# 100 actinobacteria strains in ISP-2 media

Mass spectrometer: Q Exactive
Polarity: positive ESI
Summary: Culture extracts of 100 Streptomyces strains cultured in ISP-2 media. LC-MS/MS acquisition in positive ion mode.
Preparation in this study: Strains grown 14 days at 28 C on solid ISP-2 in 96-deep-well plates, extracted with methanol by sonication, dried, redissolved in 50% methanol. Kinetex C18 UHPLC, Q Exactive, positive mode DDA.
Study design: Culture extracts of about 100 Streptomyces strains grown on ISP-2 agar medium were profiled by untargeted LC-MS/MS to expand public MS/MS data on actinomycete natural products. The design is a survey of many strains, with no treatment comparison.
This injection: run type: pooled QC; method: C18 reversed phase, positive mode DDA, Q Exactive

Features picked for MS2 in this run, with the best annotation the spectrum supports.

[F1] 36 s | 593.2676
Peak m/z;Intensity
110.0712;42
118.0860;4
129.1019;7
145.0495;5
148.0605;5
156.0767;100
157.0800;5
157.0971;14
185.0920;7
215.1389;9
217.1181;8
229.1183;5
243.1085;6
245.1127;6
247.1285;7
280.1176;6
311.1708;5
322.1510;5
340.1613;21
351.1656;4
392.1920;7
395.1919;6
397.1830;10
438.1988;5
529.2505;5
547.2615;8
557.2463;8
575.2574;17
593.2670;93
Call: C25H37N8O9+; most likely C25H36N8O9 as [M+H]+. No structure assigned. Likely class: Polypeptides.
Annotated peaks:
110.0712 C5H8N3+
118.0860 C5H12NO2+
129.1019 C6H13N2O+
145.0495 C6H9O4+
148.0605 C5H10NO4+
156.0767 C6H10N3O2+
157.0971 C7H13N2O2+
185.0920 C8H13N2O3+
215.1389 C10H19N2O3+
217.1181 C9H17N2O4+
229.1183 C10H17N2O4+
243.1085 C9H15N4O4+
245.1127 C10H17N2O5+
247.1285 C10H19N2O5+
280.1176 C14H18NO5+
322.1510 C14H20N5O4+
397.1830 C16H25N6O6+
438.1988 C19H28N5O7+
529.2505 C24H33N8O6+ (loss of CH2O2 + H2O)
547.2615 C24H35N8O7+ (loss of CH2O2)
557.2463 C25H33N8O7+ (loss of 2 H2O)
575.2574 C25H35N8O8+ (loss of H2O)
593.2670 C25H37N8O9+ precursor

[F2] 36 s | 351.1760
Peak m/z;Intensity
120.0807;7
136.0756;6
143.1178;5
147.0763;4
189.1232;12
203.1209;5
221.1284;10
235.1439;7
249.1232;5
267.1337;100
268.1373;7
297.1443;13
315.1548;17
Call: C14H27N2O8+; most likely C14H26N2O8 as [M+H]+. No structure assigned. Likely class: Carboxylic acids and derivatives.
Annotated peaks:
120.0807 C8H10N+
136.0756 C8H10NO+
143.1178 C7H15N2O+
147.0763 C5H11N2O3+
189.1232 C8H17N2O3+
221.1284 C12H17N2O2+
235.1439 C13H19N2O2+
249.1232 C13H17N2O3+
267.1337 C13H19N2O4+ (loss of CH8O4)
297.1443 C14H21N2O5+ (loss of 3 H2O)
315.1548 C14H23N2O6+ (loss of 2 H2O)

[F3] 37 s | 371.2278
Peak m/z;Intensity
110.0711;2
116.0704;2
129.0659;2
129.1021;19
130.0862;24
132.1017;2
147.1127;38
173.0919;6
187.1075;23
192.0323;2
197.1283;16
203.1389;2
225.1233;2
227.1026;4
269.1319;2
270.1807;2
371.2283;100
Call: C17H31N4O5+; most likely C17H30N4O5 as [M+H]+. No structure assigned.
Chance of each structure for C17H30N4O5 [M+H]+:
24% Pyroglutamylisoleucyllysine, CCC(C)C(NC(=O)C1CCC(=O)N1)C(=O)NC(CCCCN)C(=O)O
18% PyroGlu-Leu-Lys, CC(C)CC(NC(=O)C1CCC(=O)N1)C(=O)NC(CCCCN)C(=O)O
58% not listed
Annotated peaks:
110.0711 C5H8N3+
116.0704 C5H10NO2+
129.0659 C5H9N2O2+
129.1021 C6H13N2O+
130.0862 C6H12NO2+
132.1017 C6H14NO2+
147.1127 C6H15N2O2+
173.0919 C7H13N2O3+
187.1075 C8H15N2O3+
197.1283 C10H17N2O2+
203.1389 C9H19N2O3+
225.1233 C11H17N2O3+
227.1026 C10H15N2O4+
270.1807 C13H24N3O3+
371.2283 C17H31N4O5+ precursor

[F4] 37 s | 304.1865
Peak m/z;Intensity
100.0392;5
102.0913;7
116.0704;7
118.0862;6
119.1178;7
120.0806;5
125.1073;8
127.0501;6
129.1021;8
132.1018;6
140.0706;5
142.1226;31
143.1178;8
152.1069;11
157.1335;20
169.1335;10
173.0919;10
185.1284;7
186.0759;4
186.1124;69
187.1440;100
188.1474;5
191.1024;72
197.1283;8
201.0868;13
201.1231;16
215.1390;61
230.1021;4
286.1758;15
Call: C13H26N3O5+; most likely C13H25N3O5 as [M+H]+. No structure assigned.
Annotated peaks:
100.0392 C4H6NO2+
102.0913 C5H12NO+
116.0704 C5H10NO2+
118.0862 C5H12NO2+
119.1178 C5H15N2O+
120.0806 C8H10N+
125.1073 C7H13N2+
127.0501 C5H7N2O2+
129.1021 C6H13N2O+
132.1018 C6H14NO2+
140.0706 C7H10NO2+
142.1226 C8H16NO+
143.1178 C7H15N2O+
152.1069 C9H14NO+
157.1335 C8H17N2O+
169.1335 C9H17N2O+
173.0919 C7H13N2O3+
185.1284 C9H17N2O2+
186.0759 C8H12NO4+
186.1124 C9H16NO3+
187.1440 C9H19N2O2+
191.1024 C7H15N2O4+
197.1283 C10H17N2O2+
201.0868 C8H13N2O4+
201.1231 C9H17N2O3+
215.1390 C10H19N2O3+ (loss of C3H7NO2)
230.1021 C10H16NO5+ (loss of C3H10N2)
286.1758 C13H24N3O4+ (loss of H2O)

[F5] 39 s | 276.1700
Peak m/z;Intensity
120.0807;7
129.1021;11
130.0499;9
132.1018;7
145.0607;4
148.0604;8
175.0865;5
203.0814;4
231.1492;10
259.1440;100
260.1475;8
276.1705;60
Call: Ion formula C15H22N3O2+; adduct and structure open. Likely class: Carboxylic acids and derivatives.
Chance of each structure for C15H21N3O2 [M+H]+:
39% 3-(4-aminobutyl)-6-benzylpiperazine-2,5-dione, NCCCCC1NC(=O)C(Cc2ccccc2)NC1=O
61% not listed
Annotated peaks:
120.0807 C8H10N+
129.1021 C6H13N2O+
132.1018 C6H14NO2+
175.0865 C10H11N2O+
203.0814 C11H11N2O2+ (loss of C4H11N)
231.1492 C14H19N2O+ (loss of CH3NO)
259.1440 C15H19N2O2+ (loss of NH3)
276.1705 C15H22N3O2+ precursor

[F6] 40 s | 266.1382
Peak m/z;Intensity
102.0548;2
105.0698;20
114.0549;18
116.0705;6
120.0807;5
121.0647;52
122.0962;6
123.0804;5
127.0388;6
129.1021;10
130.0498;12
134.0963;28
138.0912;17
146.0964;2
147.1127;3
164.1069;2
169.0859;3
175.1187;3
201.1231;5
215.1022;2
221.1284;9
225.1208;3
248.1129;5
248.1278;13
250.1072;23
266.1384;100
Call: Ion formula probably C14H20NO4+.
Annotated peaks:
102.0548 C4H8NO2+
105.0698 C8H9+
114.0549 C5H8NO2+
116.0705 C5H10NO2+
120.0807 C8H10N+
121.0647 C8H9O+
122.0962 C8H12N+
123.0804 C8H11O+
127.0388 C6H7O3+
130.0498 C5H8NO3+
134.0963 C9H12N+
138.0912 C8H12NO+
146.0964 C10H12N+
164.1069 C10H14NO+
169.0859 C9H13O3+ (loss of C5H7NO)
248.1278 C14H18NO3+ (loss of H2O)
250.1072 C13H16NO4+ (loss of CH4)
266.1384 C14H20NO4+ precursor

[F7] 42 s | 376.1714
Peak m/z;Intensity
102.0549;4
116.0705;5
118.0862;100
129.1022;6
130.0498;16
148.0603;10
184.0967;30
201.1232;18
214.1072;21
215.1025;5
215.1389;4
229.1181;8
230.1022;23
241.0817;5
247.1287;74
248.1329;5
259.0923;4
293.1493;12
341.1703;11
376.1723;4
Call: C15H26N3O8+; most likely C15H25N3O8 as [M+H]+. No structure assigned. Likely class: Carboxylic acids and derivatives.
Chance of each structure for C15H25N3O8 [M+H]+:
13% CC(C)C(NC(=O)CCC(NC(=O)CCC(N)C(=O)O)C(=O)O)C(=O)O (in silico)
87% not listed
Annotated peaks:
102.0549 C4H8NO2+
116.0705 C5H10NO2+
118.0862 C5H12NO2+
129.1022 C6H13N2O+
130.0498 C5H8NO3+
148.0603 C5H10NO4+
184.0967 C9H14NO3+
201.1232 C9H17N2O3+
214.1072 C10H16NO4+
215.1025 C9H15N2O4+
215.1389 C10H19N2O3+
229.1181 C10H17N2O4+
230.1022 C10H16NO5+
241.0817 C10H13N2O5+
247.1287 C10H19N2O5+
259.0923 C10H15N2O6+
376.1723 C15H26N3O8+ precursor

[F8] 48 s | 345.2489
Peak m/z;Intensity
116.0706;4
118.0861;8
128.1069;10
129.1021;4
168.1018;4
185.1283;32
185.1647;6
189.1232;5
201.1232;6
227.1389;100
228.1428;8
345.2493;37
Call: C16H33N4O4+; most likely C16H32N4O4 as [M+H]+. No structure assigned.
Chance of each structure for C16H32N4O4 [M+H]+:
19% CC(=O)NCCCCCNC(=O)CCC(=O)N(O)CCCCCN (in silico)
81% not listed
Annotated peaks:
116.0706 C5H10NO2+
118.0861 C5H12NO2+
128.1069 C7H14NO+
129.1021 C6H13N2O+
168.1018 C9H14NO2+
185.1283 C9H17N2O2+
185.1647 C10H21N2O+
189.1232 C8H17N2O3+
201.1232 C9H17N2O3+
227.1389 C11H19N2O3+
345.2493 C16H33N4O4+ precursor

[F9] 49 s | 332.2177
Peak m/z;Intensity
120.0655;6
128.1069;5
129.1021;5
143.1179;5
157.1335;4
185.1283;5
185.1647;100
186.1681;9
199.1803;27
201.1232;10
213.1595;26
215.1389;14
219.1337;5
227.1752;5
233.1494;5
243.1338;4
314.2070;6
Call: C15H30N3O5+; most likely C15H29N3O5 as [M+H]+. No structure assigned.
Annotated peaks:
120.0655 C4H10NO3+
128.1069 C7H14NO+
129.1021 C6H13N2O+
143.1179 C7H15N2O+
157.1335 C8H17N2O+
185.1283 C9H17N2O2+
185.1647 C10H21N2O+
199.1803 C11H23N2O+
201.1232 C9H17N2O3+
213.1595 C11H21N2O2+
215.1389 C10H19N2O3+
219.1337 C9H19N2O4+
227.1752 C12H23N2O2+
233.1494 C10H21N2O4+ (loss of C5H9NO)
243.1338 C11H19N2O4+ (loss of C4H11NO)
314.2070 C15H28N3O4+ (loss of H2O)

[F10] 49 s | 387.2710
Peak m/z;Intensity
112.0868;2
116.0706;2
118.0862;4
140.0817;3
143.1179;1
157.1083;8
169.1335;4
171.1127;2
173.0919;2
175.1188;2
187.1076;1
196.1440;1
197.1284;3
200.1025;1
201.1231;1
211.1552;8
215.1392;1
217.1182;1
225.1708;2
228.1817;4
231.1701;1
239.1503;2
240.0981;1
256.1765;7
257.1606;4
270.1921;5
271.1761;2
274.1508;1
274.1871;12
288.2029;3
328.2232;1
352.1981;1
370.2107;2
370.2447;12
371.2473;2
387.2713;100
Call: C17H35N6O4+; most likely C17H34N6O4 as [M+H]+. No structure assigned. Likely class: Polypeptides.
Chance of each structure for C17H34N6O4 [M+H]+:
13% Arg-Val-Ile, CCC(C)C(NC(=O)C(NC(=O)C(N)CCCN=C(N)N)C(C)C)C(=O)O
87% not listed
Annotated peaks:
112.0868 C5H10N3+
116.0706 C5H10NO2+
118.0862 C5H12NO2+
140.0817 C6H10N3O+
143.1179 C7H15N2O+
157.1083 C6H13N4O+
169.1335 C9H17N2O+
171.1127 C8H15N2O2+
173.0919 C7H13N2O3+
175.1188 C6H15N4O2+
187.1076 C8H15N2O3+
196.1440 C10H18N3O+
197.1284 C10H17N2O2+
200.1025 C8H14N3O3+
201.1231 C9H17N2O3+
211.1552 C10H19N4O+
215.1392 C10H19N2O3+
217.1182 C9H17N2O4+
225.1708 C11H21N4O+
228.1817 C10H22N5O+
231.1701 C11H23N2O3+
239.1503 C11H19N4O2+
256.1765 C11H22N5O2+
257.1606 C11H21N4O3+
270.1921 C12H24N5O2+
271.1761 C12H23N4O3+
274.1508 C10H20N5O4+
274.1871 C11H24N5O3+
288.2029 C12H26N5O3+ (loss of C5H9NO)
328.2232 C16H30N3O4+ (loss of CH5N3)
370.2447 C17H32N5O4+ (loss of NH3)
387.2713 C17H35N6O4+ precursor

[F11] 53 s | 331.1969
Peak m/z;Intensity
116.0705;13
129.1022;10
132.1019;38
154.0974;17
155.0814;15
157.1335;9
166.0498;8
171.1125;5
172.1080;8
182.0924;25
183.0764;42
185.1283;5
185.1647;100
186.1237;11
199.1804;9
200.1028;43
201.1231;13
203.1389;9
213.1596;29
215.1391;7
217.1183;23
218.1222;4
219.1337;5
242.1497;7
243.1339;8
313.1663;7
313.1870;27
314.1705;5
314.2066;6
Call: C14H27N4O5+; most likely C14H26N4O5 as [M+H]+. No structure assigned.
Annotated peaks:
116.0705 C5H10NO2+
129.1022 C6H13N2O+
132.1019 C6H14NO2+
154.0974 C7H12N3O+
155.0814 C7H11N2O2+
157.1335 C8H17N2O+
166.0498 C8H8NO3+
171.1125 C8H15N2O2+
172.1080 C7H14N3O2+
182.0924 C8H12N3O2+
183.0764 C8H11N2O3+
185.1283 C9H17N2O2+
185.1647 C10H21N2O+
186.1237 C8H16N3O2+
199.1804 C11H23N2O+
200.1028 C8H14N3O3+
201.1231 C9H17N2O3+
203.1389 C9H19N2O3+
213.1596 C11H21N2O2+
215.1391 C10H19N2O3+
217.1183 C9H17N2O4+
219.1337 C9H19N2O4+
242.1497 C11H20N3O3+ (loss of C3H7NO2)
243.1339 C11H19N2O4+ (loss of C3H8N2O)
313.1870 C14H25N4O4+ (loss of H2O)
314.1705 C14H24N3O5+ (loss of NH3)

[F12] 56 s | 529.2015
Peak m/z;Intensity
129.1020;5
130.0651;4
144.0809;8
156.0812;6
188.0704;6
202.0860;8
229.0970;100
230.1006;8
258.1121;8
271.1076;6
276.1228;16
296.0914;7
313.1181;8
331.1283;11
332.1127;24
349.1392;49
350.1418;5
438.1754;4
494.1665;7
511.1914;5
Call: C23H33N2O12+; most likely C23H32N2O12 as [M+H]+. No structure assigned.
Annotated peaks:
129.1020 C6H13N2O+
130.0651 C9H8N+
144.0809 C10H10N+
156.0812 C11H10N+
188.0704 C11H10NO2+
202.0860 C12H12NO2+
229.0970 C13H13N2O2+
258.1121 C15H16NO3+
271.1076 C15H15N2O3+
276.1228 C15H18NO4+
331.1283 C17H19N2O5+
332.1127 C17H18NO6+
349.1392 C17H21N2O6+
438.1754 C21H28NO9+ (loss of C2H5NO3)
494.1665 C23H28NO11+ (loss of H2O + NH3)
511.1914 C23H31N2O11+ (loss of H2O)
